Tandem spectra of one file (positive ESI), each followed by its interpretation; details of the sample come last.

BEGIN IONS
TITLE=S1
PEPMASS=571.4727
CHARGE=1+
571.4710 999 C37H63O4+ precursor
97.1015 415 C7H13+
83.0860 363 C6H11+
69.0705 310 C5H9+
81.0705 250 C6H9+
93.0702 235 C7H9+
121.1011 219 C9H13+
107.0858 218 C8H11+
95.0860 198 C7H11+
57.0707 187 C4H9+
67.0549 179 C5H7+
55.0550 174 C4H7+
135.1166 134 C10H15+
111.1168 127 C8H15+
END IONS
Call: The ion is C37H63O4+. Class: Glycerolipids. It comes off at 510 s.

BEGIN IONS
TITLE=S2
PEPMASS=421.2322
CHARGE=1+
421.2321 999 C18H39NaO7P+ precursor
321.1433 290 C12H27NaO6P+
146.9817 182 C2H5NaO4P+
221.0549 70 C6H15NaO5P+
203.0442 48 C6H13NaO4P+
141.0885 10
87.0301 5
END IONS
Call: Likely formula C18H39O7P ([M+Na]+, ion C18H39NaO7P+). Class: Organic phosphoric acids and derivatives. It comes off at 494 s.
Candidates for C18H39O7P [M+Na]+, with the chance of each: Tri(butoxyethyl)phosphate, CCCCOCCOP(=O)(OCCOCCCC)OCCOCCCC 17%; not listed 83%

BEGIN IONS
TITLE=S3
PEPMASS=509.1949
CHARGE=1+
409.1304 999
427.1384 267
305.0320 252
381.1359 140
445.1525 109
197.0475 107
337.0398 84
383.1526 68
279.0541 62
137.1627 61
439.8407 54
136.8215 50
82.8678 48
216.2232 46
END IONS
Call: No confident match or formula. It comes off at 509 s.

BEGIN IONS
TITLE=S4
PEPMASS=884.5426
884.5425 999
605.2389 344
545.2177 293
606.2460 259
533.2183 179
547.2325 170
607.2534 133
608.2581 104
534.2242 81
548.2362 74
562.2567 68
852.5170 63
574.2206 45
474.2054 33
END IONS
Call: No annotation. It comes off at 475 s.

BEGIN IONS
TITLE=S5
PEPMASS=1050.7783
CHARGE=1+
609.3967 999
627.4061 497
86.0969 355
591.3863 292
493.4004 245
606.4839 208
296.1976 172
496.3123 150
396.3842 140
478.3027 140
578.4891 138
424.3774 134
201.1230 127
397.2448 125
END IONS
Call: Unassigned. It comes off at 494 s.

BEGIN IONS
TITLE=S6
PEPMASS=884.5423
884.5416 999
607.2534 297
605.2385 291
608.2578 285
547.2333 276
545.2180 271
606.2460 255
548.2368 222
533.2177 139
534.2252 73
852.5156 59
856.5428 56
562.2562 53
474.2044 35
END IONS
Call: Not annotated. It comes off at 507 s.

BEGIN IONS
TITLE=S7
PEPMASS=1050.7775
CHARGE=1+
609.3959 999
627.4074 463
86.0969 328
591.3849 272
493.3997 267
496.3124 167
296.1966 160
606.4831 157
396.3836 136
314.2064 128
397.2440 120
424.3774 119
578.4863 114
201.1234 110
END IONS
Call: Unassigned. It comes off at 493 s.

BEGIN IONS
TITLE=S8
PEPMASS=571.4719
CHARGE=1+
571.4717 999 C37H63O4+ precursor
83.0860 448 C6H11+
97.1015 440 C7H13+
69.0705 325 C5H9+
121.1013 264 C9H13+
95.0859 245 C7H11+
81.0704 243 C6H9+
93.0703 242 C7H9+
67.0549 174 C5H7+
57.0706 169 C4H9+
107.0858 168 C8H11+
55.0550 163 C4H7+
79.0547 154 C6H7+
135.1168 153 C10H15+
END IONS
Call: The ion is C37H63O4+. Class: Glycerolipids. It comes off at 477 s.

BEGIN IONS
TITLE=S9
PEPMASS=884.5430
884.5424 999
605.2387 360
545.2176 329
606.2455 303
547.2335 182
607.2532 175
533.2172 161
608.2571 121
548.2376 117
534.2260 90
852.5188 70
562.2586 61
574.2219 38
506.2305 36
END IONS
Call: Unassigned. It comes off at 491 s.

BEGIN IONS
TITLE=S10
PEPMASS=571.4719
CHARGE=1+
571.4718 999 C37H63O4+ precursor
83.0860 407 C6H11+
97.1016 405 C7H13+
69.0705 348 C5H9+
121.1012 280 C9H13+
93.0703 248 C7H9+
81.0704 224 C6H9+
95.0859 217 C7H11+
55.0550 184 C4H7+
67.0549 178 C5H7+
135.1168 175 C10H15+
111.1171 163 C8H15+
107.0857 153 C8H11+
79.0548 145 C6H7+
END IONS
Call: The ion is C37H63O4+. Class: Glycerolipids. It comes off at 478 s.

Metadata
Organism or sample type: Encephalartos altensteinii
MS platform: Orbitrap Fusion
Material: stem
Setting: botanical garden, adult live plants
Project: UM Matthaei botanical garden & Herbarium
Keywords: Plant peptides
MassIVE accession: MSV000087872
